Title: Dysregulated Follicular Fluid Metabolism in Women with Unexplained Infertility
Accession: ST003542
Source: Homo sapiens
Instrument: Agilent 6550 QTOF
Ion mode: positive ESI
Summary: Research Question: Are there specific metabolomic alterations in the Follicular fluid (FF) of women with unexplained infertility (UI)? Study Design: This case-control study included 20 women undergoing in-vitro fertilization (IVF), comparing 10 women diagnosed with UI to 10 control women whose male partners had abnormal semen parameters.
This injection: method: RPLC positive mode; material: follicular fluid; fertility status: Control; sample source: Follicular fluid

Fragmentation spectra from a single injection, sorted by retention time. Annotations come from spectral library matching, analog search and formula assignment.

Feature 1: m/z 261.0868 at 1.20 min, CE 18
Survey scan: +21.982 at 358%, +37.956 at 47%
100.075 -- 22 C5H10NO+, 112.099 -- 10, 128.095 -- 6, 131.117 -- 8 C6H15N2O+ (*N1CCN(CCO)CC1), 135.002 -- 32, 143.118 -- 13 C7H15N2O+ (*CN1CCN(CCO)CC1), 149.018 -- 10, 153.099 -- 5 C6H14N2NaO+, 157.132 -- 133 C8H17N2O+ (*CCN1CCN(CCO)CC1), 158.136 -- 10, 174.018 -- 16 C4H9NNaO3S+ (C4H9NO lost), 203.050 -- 7, 261.087 -- 1000 C8H18N2NaO4S+ precursor
What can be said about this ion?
C8H18N2O4S, seen as [M+Na]+; assigned to 4-(2-Hydroxyethyl)-1-piperazineethanesulfonic acid, O=S(=O)(O)CCN1CCN(CCO)CC1.
Chance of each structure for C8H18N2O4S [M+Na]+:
  4-(2-Hydroxyethyl)-1-piperazineethanesulfonic acid, O=S(=O)(O)CCN1CCN(CCO)CC1, p=0.91
  none of these, p=0.09

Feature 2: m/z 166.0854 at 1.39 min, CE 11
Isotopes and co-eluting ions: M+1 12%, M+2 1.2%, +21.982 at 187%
103.054 -- 70 C8H7+ (CH5NO2 lost), 107.048 -- 23 C7H7O+ (C2H5NO lost), 120.080 -- 1000 C8H10N+ (CH2O2 lost), 121.084 -- 50, 131.047 -- 34, 166.084 -- 34 C9H12NO2+ precursor
What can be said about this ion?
Neutral formula C9H11NO2 ([M+H]+); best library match Phenylalanine, SMILES NC(Cc1ccccc1)C(=O)O.

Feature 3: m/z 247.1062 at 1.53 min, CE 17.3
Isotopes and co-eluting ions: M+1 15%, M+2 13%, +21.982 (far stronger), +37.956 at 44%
115.054 -- 31 C9H7+, 118.063 -- 60, 130.065 -- 255 C9H8N+ indolylmethyl (quinolinium), 131.067 -- 55, 132.081 -- 219 C9H10N+ (*Cc1c[nH]c2ccccc12), 142.064 -- 38 C10H8N+, 143.070 -- 57 C7H11O3+, 144.078 -- 89, 146.059 -- 290 C9H8NO+, 159.090 -- 1000 C10H11N2+ tryptophan immonium, 160.074 -- 59 C10H10NO+ (C3H5NO2 lost), 160.092 -- 81, 170.059 -- 138 C11H8NO+ (C2H7NO2 lost), 183.090 -- 52 C12H11N2+ (CH2O2 + H2O lost), 187.086 -- 88 C11H11N2O+ (C2H4O2 lost), 188.069 -- 770 C11H10NO2+ (*C(Cc1c[nH]c2ccccc12)C(=O)O), 189.073 -- 52, 201.101 -- 212 C12H13N2O+ (CH2O2 lost)
Annotation?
Neutral formula C13H14N2O3 ([M+H]+); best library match N-Acetyltryptophan, SMILES CC(=O)NC(Cc1c[nH]c2ccccc12)C(=O)O. Stereochemistry is not determined.

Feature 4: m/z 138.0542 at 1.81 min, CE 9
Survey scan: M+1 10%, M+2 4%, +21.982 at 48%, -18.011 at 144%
110.070 -- 66, 110.107 -- 50, 120.044 -- 1000 C7H6NO+ (H2O lost), 121.052 -- 23, 122.022 -- 44 C6H4NO2+ (CH4 lost), 138.054 -- 671 C7H8NO2+ precursor
What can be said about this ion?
Composition C7H8NO2+; not identified further.

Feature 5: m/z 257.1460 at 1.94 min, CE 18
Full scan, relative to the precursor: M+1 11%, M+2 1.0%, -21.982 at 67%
104.106 -- 64 C5H14NO+, 140.068 -- 1000 C5H11NNaO2+, 141.071 -- 28
Identity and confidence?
Composition C10H22N2NaO4+; not identified further.

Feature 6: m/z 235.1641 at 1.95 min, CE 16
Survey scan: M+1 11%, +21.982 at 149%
118.086 -- 1000 C5H12NO2+, 119.089 -- 28
What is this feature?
Composition C10H23N2O4+; not identified further.

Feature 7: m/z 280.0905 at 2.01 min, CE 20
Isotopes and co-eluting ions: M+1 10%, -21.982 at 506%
103.039 -- 24, 104.106 -- 659 C5H14NO+ choline, 105.108 -- 45, 120.079 -- 23, 122.096 -- 32, 146.981 -- 41 C2H5NaO4P+, 150.075 -- 24, 162.112 -- 158 C7H16NO3+, 163.106 -- 29, 207.946 -- 20, 221.017 -- 1000 C5H11NaO6P+ (*CCOP(=O)([O-])OCC(O)CO), 221.996 -- 25, 228.109 -- 31, 234.123 -- 23, 280.091 -- 72 C8H20NNaO6P+ precursor
Best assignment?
C8H20NO6P, seen as [M+Na]+; assigned to Glycero-3-phosphocholine, C[N+](C)(C)CCOP(=O)([O-])OCC(O)CO. Class: Glycerophospholipids.
Chance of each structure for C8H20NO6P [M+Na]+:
  Glycero-3-phosphocholine, C[N+](C)(C)CCOP(=O)([O-])OCC(O)CO, p=0.94
  none of these, p=0.06

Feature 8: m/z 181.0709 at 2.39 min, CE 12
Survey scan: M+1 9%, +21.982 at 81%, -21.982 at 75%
108.058 -- 17, 110.070 -- 35 C5H8N3+ (C2HNO2 lost), 121.063 -- 24, 123.041 -- 35, 124.050 -- 567 C5H6N3O+ (C2H3NO lost), 125.052 -- 25, 135.028 -- 17, 135.066 -- 20, 138.064 -- 98 C6H8N3O+ (HNCO lost), 138.092 -- 24, 145.074 -- 40, 147.089 -- 17, 150.913 -- 34, 153.091 -- 19, 154.090 -- 19, 163.059 -- 29, 165.101 -- 29, 181.071 -- 1000 C7H9N4O2+ precursor
Which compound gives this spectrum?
Likely formula C7H8N4O2 ([M+H]+, ion C7H9N4O2+).
Chance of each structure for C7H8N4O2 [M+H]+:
  Paraxanthine, Cn1c(O)nc2ncn(C)c2c1=O, p=0.26
  Cn1c2ncnc-2c(O)n(C)c1=O, p=0.08
  Theophylline, Cn1c(=O)c2[nH]cnc2n(C)c1=O, p=0.07
  none of these, p=0.59

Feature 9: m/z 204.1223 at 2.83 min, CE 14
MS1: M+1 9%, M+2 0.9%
128.071 -- 24, 129.079 -- 8, 144.101 -- 132 C7H14NO2+ (C2H4O2 lost), 145.049 -- 334 C6H9O4+ (C3H9N lost), 146.050 -- 22, 147.052 -- 12, 204.122 -- 1000 C9H18NO4+ precursor
Annotation?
Composition C9H18NO4+; not identified further.

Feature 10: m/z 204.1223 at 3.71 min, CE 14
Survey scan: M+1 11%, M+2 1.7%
102.090 -- 229 C5H12NO+, 102.945 -- 100, 103.054 -- 74 C8H7+, 103.093 -- 268, 105.071 -- 49, 114.126 -- 83, 114.983 -- 105, 117.987 -- 80, 134.079 -- 85 C5H12NO3+ (C4H6O lost), 144.101 -- 364 C7H14NO2+ (C2H4O2 lost), 145.049 -- 582 C6H9O4+ (C3H9N lost), 146.062 -- 91, 146.946 -- 71, 147.052 -- 55, 158.971 -- 103, 163.071 -- 46, 188.070 -- 301, 204.121 -- 1000 C9H18NO4+ precursor
Which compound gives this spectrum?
Composition C9H18NO4+; not identified further.

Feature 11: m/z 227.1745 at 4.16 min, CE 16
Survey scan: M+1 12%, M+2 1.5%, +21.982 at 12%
111.044 -- 15, 113.023 -- 14, 113.106 -- 68 C6H13N2+, 113.974 -- 17, 114.091 -- 405 C6H12NO+, 115.075 -- 35 C6H11O2+, 115.095 -- 48, 133.057 -- 16, 142.086 -- 35 C7H12NO2+ (C5H11N lost), 149.094 -- 22 C10H13O+ (C2H10N2O lost), 150.096 -- 20, 167.089 -- 12, 170.087 -- 16, 207.988 -- 14, 209.163 -- 176 C12H21N2O+ (H2O lost), 210.167 -- 13, 211.167 -- 13, 227.175 -- 1000 C12H23N2O2+ precursor
Best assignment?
Composition C12H23N2O2+; not identified further.

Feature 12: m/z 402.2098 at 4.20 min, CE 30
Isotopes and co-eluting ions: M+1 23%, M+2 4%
101.021 -- 53, 102.091 -- 150 C5H12NO+, 103.094 -- 23, 105.067 -- 29, 115.039 -- 25, 115.087 -- 27, 123.115 -- 295, 124.121 -- 59, 129.066 -- 24, 145.049 -- 580 C6H9O4+, 146.052 -- 27, 162.075 -- 189 C6H12NO4+, 194.959 -- 24, 202.106 -- 1000 C9H16NO4+, 203.113 -- 105, 227.079 -- 26, 228.123 -- 55, 321.189 -- 25
Which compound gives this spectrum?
Likely formula C19H31NO8 ([M+H]+, ion C19H32NO8+). Class: Carboxylic acids and derivatives.
Chance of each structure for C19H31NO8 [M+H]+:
  CC1(C)CC(OC(=O)CCC(=O)O)CC(C)(C)N1CCOC(=O)CCC(=O)O (in silico), p=0.22
  none of these, p=0.78

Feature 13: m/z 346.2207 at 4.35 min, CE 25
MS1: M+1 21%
101.024 -- 48 C4H5O3+, 102.091 -- 1000 C5H12NO+, 121.064 -- 90 C8H9O+, 123.116 -- 153 C9H15+, 124.120 -- 21, 128.106 -- 36, 135.044 -- 32, 145.049 -- 40 C6H9O4+, 149.095 -- 98 C10H13O+, 346.220 -- 55 C17H32NO6+ precursor
Best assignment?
Likely formula C17H31NO6 ([M+H]+, ion C17H32NO6+).
Chance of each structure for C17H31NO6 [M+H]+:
  CC1(C)CC(OC(=O)CCC(=O)OCCO)CC(C)(C)N1CCO (in silico), p=0.16
  CC1(C)CC(OCCOC(=O)CCC(=O)O)CC(C)(C)N1CCO (in silico), p=0.05
  none of these, p=0.79

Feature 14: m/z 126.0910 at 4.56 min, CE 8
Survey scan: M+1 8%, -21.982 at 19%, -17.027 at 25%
102.044 -- 5, 108.080 -- 19 C7H10N+ (H2O lost), 109.064 -- 156 C7H9O+ (NH3 lost), 110.067 -- 14, 126.091 -- 1000 C7H12NO+ precursor
Identity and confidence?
Composition C7H12NO+; not identified further.

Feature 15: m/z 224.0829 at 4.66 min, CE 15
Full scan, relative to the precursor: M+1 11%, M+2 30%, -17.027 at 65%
125.015 -- 1000 C7H6Cl+ (C5H9NO lost), 126.017 -- 99, 127.012 -- 115, 127.055 -- 55, 138.993 -- 69 C7H4ClO+ (C5H11N lost), 141.009 -- 45 C7H6ClO+ (C5H9N lost), 144.092 -- 49, 149.016 -- 53, 151.030 -- 101 C9H8Cl+ (C3H7NO lost), 152.035 -- 44, 154.075 -- 57, 163.028 -- 71, 179.061 -- 422 C11H12Cl+ (CH3NO lost), 189.045 -- 84 C12H10Cl+ (H2O + NH3 lost), 207.056 -- 498 C12H12ClO+ (NH3 lost), 208.064 -- 66, 209.052 -- 61, 224.084 -- 82 C12H15ClNO+ precursor
What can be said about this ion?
Composition C12H15ClNO+; not identified further. Class: Benzene and substituted derivatives.

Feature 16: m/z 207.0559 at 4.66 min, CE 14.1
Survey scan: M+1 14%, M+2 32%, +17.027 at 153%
125.015 -- 1000 C7H6Cl+ (C5H6O lost), 127.009 -- 138, 129.969 -- 66, 133.100 -- 71, 137.014 -- 65 C8H6Cl+ (C4H6O lost), 138.993 -- 180, 141.009 -- 99 C7H6ClO+ (C5H6 lost), 143.082 -- 83, 149.061 -- 91, 153.026 -- 65, 153.069 -- 119 C12H9+ (H3ClO lost), 154.078 -- 66, 163.029 -- 219 C10H8Cl+ (C2H4O lost), 165.092 -- 81, 179.061 -- 467 C11H12Cl+ (CO lost), 189.046 -- 139 C12H10Cl+ (H2O lost), 190.051 -- 63, 207.056 -- 488 C12H12ClO+ precursor
Annotation?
Composition C12H12ClO+; not identified further.

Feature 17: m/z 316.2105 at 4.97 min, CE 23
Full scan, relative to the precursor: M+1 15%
102.091 -- 1000 C5H12NO+, 103.093 -- 35, 115.038 -- 81 C5H7O3+, 123.116 -- 190 C9H15+, 128.105 -- 28, 133.049 -- 23, 184.169 -- 28, 316.211 -- 47 C16H30NO5+ precursor
What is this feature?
Likely formula C16H29NO5 ([M+H]+, ion C16H30NO5+).
Chance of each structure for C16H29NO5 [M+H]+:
  COC(=O)CCC(=O)OCCN1C(C)(C)CC(O)CC1(C)C, p=0.11
  CC1(C)CC(OC(=O)CCCC(=O)O)CC(C)(C)N1CCO (in silico), p=0.03
  COC(=O)CCC(=O)OC1CC(C)(C)N(CCO)C(C)(C)C1 (in silico), p=0.03
  none of these, p=0.83

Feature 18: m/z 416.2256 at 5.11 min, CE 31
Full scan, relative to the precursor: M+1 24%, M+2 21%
101.023 -- 96 C4H5O3+, 102.090 -- 141 C5H12NO+, 105.068 -- 63, 115.038 -- 272 C5H7O3+, 123.116 -- 656 C9H15+, 124.120 -- 147, 128.105 -- 32, 144.064 -- 38, 145.049 -- 371 C6H9O4+, 153.088 -- 51, 159.064 -- 684 C7H11O4+, 176.091 -- 77 C7H14NO4+, 202.106 -- 564 C9H16NO4+, 203.109 -- 49, 216.122 -- 1000 C10H18NO4+, 217.125 -- 93, 242.137 -- 91 C12H20NO4+, 284.182 -- 38
What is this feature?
Likely formula C20H33NO8 ([M+H]+, ion C20H34NO8+).
Chance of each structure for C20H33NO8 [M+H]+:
  COC(=O)CCC(=O)OCCN1C(C)(C)CC(OC(=O)CCC(=O)O)CC1(C)C (in silico), p=0.17
  none of these, p=0.83

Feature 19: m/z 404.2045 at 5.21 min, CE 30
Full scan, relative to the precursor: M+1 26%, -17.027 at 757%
101.059 -- 28, 103.038 -- 43 C4H7O3+, 105.069 -- 1000 C8H9+, 106.073 -- 88, 111.042 -- 40, 119.049 -- 43 C8H7O+, 121.064 -- 773 C8H9O+, 122.068 -- 70, 129.053 -- 82 C6H9O3+, 147.064 -- 44 C6H11O4+, 163.074 -- 25
Best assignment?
Likely formula C22H26O6 ([M+NH4]+, ion C22H30NO6+).
Chance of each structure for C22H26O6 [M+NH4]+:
  Cc1ccc(C2OC3COC(c4ccc(C)cc4)OC3C(C(O)CO)O2)cc1, p=0.47
  Cc1ccc(C2OCC(C(O)C(O)C3COC(c4ccc(C)cc4)O3)O2)cc1, p=0.09
  Cc1ccccc1C1OC2COC(c3ccccc3C)OC2C(C(O)CO)O1, p=0.04
  Cc1ccc(C2OCC(C3OC(c4ccc(C)cc4)OC3C(O)CO)O2)cc1, p=0.03
  none of these, p=0.37

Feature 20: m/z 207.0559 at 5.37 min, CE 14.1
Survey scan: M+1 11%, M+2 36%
115.053 -- 31, 125.015 -- 1000 C7H6Cl+ (C5H6O lost), 126.018 -- 30, 127.012 -- 73, 127.053 -- 20, 129.969 -- 25, 138.994 -- 122 C7H4ClO+ (C5H8 lost), 141.009 -- 35, 143.005 -- 30, 151.030 -- 52 C9H8Cl+ (C3H4O lost), 153.069 -- 29, 154.075 -- 44, 163.030 -- 81 C10H8Cl+ (C2H4O lost), 165.007 -- 54, 165.043 -- 42, 179.061 -- 216 C11H12Cl+ (CO lost), 207.056 -- 341 C12H12ClO+ precursor
Which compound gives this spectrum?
Composition C12H12ClO+; not identified further. May be an in-source fragment.

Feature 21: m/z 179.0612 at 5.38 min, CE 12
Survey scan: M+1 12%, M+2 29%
115.055 -- 26, 119.047 -- 68, 119.085 -- 21, 121.021 -- 31, 125.015 -- 1000 C7H6Cl+ (C4H6 lost), 126.017 -- 65, 127.011 -- 63, 128.062 -- 25, 129.069 -- 91 C10H9+ (CH3Cl lost), 130.072 -- 26, 143.085 -- 100 C11H11+ (HCl lost), 144.053 -- 22, 144.092 -- 122 C11H12+•, 145.096 -- 40, 151.029 -- 53 C9H8Cl+ (C2H4 lost), 177.046 -- 30, 179.061 -- 353 C11H12Cl+ precursor
What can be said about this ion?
Composition C11H12Cl+; not identified further.

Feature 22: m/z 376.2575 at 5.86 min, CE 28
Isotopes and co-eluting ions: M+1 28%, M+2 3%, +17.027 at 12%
125.070 -- 25 C6H9N2O+, 126.054 -- 51 C6H8NO2+, 191.116 -- 20 C11H15N2O+, 208.143 -- 49 C11H18N3O+, 209.128 -- 247 C11H17N2O2+, 210.111 -- 21 C11H16NO3+, 210.130 -- 22, 218.128 -- 60 C12H16N3O+, 219.111 -- 37 C12H15N2O2+, 274.189 -- 19, 275.174 -- 126 C16H23N2O2+, 292.201 -- 287 C16H26N3O2+ (C5H8O lost), 293.186 -- 157 C19H23N3+•, 294.188 -- 21, 302.185 -- 497 C17H24N3O2+ (C4H10O lost), 303.187 -- 53, 358.246 -- 40 C21H32N3O2+ (H2O lost), 376.258 -- 1000 C21H34N3O3+ precursor
What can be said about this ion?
Composition C21H34N3O3+; not identified further.

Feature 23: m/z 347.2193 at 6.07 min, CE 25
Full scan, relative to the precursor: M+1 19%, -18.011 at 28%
102.091 -- 103, 105.068 -- 77 C8H9+, 109.064 -- 1000 C7H9O+, 110.067 -- 149, 121.102 -- 70, 123.079 -- 120 C8H11O+, 133.100 -- 60 C10H13+, 151.109 -- 51, 159.115 -- 97 C12H15+, 163.111 -- 51 C11H15O+, 188.999 -- 54, 229.028 -- 52, 245.060 -- 51, 247.075 -- 67, 269.191 -- 53, 283.204 -- 134 C20H27O+ (CH2O2 + H2O lost), 291.064 -- 159, 292.200 -- 94
Annotation?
Composition C21H31O4+; not identified further.
Chance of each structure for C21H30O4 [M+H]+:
  Algestone, CC(=O)C1(O)C(O)CC2C3CCC4=CC(=O)CCC4(C)C3CCC21C, p=0.08
  18-Hydroxy-11-deoxycorticosterone, CC12CCC(=O)C=C1CCC1C2CCC2(CO)C(C(=O)CO)CCC12, p=0.06
  none of these, p=0.86

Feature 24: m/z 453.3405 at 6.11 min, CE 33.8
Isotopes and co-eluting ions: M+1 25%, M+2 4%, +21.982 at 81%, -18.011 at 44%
113.106 -- 113 C6H13N2+, 114.091 -- 1000 C6H12NO+, 115.073 -- 89, 208.177 -- 63, 209.164 -- 582 C12H21N2O+, 210.165 -- 91, 226.191 -- 293, 227.174 -- 54 C12H23N2O2+, 228.157 -- 155 C12H22NO3+, 321.259 -- 42, 322.246 -- 343 C18H32N3O2+, 323.251 -- 76, 339.275 -- 39, 340.269 -- 41, 435.332 -- 170, 436.333 -- 54, 451.250 -- 40, 453.341 -- 125 C24H45N4O4+ precursor
Which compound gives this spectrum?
Composition C24H45N4O4+; not identified further.

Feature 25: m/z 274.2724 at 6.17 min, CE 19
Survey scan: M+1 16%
102.091 -- 60 C5H12NO+, 105.068 -- 17, 106.086 -- 242 C4H12NO2+, 107.084 -- 28 C8H11+, 114.983 -- 13, 122.103 -- 13, 135.044 -- 16, 145.100 -- 21, 151.112 -- 15, 158.971 -- 13, 160.060 -- 18, 181.131 -- 15, 209.042 -- 16, 219.110 -- 23, 230.070 -- 29, 256.260 -- 111, 257.264 -- 17, 274.272 -- 1000 C16H36NO2+ precursor
Annotation?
Composition C16H36NO2+; not identified further.
Chance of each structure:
  Palmitic acid, CCCCCCCCCCCCCCCC(=O)O as [M+NH4]+, p=0.26
  Lauryldiethanolamine, CCCCCCCCCCCCN(CCO)CCO as [M+H]+, p=0.11
  none of these, p=0.63

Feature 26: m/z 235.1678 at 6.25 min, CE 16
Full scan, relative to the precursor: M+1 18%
107.917 -- 25, 113.939 -- 19, 114.983 -- 31, 115.006 -- 29, 118.993 -- 35, 123.078 -- 23, 137.093 -- 27, 149.058 -- 30 C9H9O2+ (C6H14 lost), 153.088 -- 20, 158.972 -- 36, 165.007 -- 22, 179.105 -- 521 C11H15O2+ (C4H8 lost), 180.105 -- 54, 189.125 -- 33, 190.154 -- 20, 193.928 -- 20, 219.100 -- 19, 235.168 -- 1000 C15H23O2+ precursor
Annotation?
Composition C15H23O2+; not identified further.
Chance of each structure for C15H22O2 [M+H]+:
  heptyl 2-methylbenzoate, CCCCCCCOC(=O)c1ccccc1C, p=0.19
  none of these, p=0.81

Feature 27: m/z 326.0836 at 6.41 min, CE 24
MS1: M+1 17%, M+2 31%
113.977 -- 40, 167.085 -- 41 C13H11+, 208.953 -- 28, 209.117 -- 26, 223.076 -- 66, 234.061 -- 25, 244.032 -- 92, 249.081 -- 70 C16H10FN2+ (C2H4ClN lost), 250.086 -- 60, 258.045 -- 24, 265.041 -- 28, 285.056 -- 76 C16H11ClFN2+ (C2H3N lost), 290.107 -- 47 C18H13FN3+ (HCl lost), 291.114 -- 525 C18H14FN3+•, 292.119 -- 52, 297.057 -- 23 C17H11ClFN2+ (CH3N lost), 309.055 -- 55, 326.084 -- 1000 C18H14ClFN3+ precursor
Which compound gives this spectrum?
C18H13ClFN3, seen as [M+H]+; assigned to Midazolam, Cc1ncc2n1-c1ccc(Cl)cc1C(c1ccccc1F)=NC2. Class: Benzodiazepines.
Chance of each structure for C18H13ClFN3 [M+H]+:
  Midazolam, Cc1ncc2n1-c1ccc(Cl)cc1C(c1ccccc1F)=NC2, p=0.90
  none of these, p=0.10

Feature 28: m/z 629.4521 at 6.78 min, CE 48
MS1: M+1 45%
105.070 -- 48 C8H9+, 109.064 -- 1000 C7H9O+, 109.100 -- 65 C8H13+, 123.079 -- 61 C8H11O+, 145.099 -- 57, 147.114 -- 62, 163.108 -- 61, 173.130 -- 52, 175.109 -- 52, 187.147 -- 67 C14H19+, 239.176 -- 81, 241.153 -- 48, 253.191 -- 83, 255.208 -- 66, 257.188 -- 58 C18H25O+, 273.220 -- 54 C19H29O+, 297.219 -- 138 C21H29O+, 315.231 -- 486
What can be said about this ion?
Composition C42H61O4+; not identified further. Class: Steroids and steroid derivatives.
Chance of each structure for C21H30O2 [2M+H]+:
  progesterone, CC(=O)C1CCC2C3CCC4=CC(=O)CCC4(C)C3CCC12C, p=0.30
  CC(=O)C1CCC2C1CCC1(C)C2CCC2=CC(=O)CCC21C, p=0.10
  CC1OC12CCC1C3CCC4=CC(=O)CCC4(C)C3CCC12C, p=0.06
  C=C1CCC(O)CC1=CC=C1CCCC2(C)C(C(C)=O)CCC12, p=0.06
  CC(=O)C1CCC2C3CCC4=CCC(=O)CC4(C)C3CCC12C, p=0.04
  none of these, p=0.44

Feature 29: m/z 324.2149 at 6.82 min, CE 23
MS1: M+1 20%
105.032 -- 73 C7H5O+, 105.071 -- 38, 119.083 -- 41, 129.053 -- 55 C6H9O3+, 149.022 -- 1000 C8H5O3+, 167.085 -- 66 C13H11+, 195.079 -- 52, 203.108 -- 37, 205.063 -- 53, 206.072 -- 41, 217.017 -- 52, 223.848 -- 37, 224.076 -- 58, 233.119 -- 50, 243.950 -- 54, 250.091 -- 48, 290.081 -- 46, 291.115 -- 75
Identity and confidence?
Composition C18H30NO4+; not identified further. Class: Benzene and substituted derivatives.
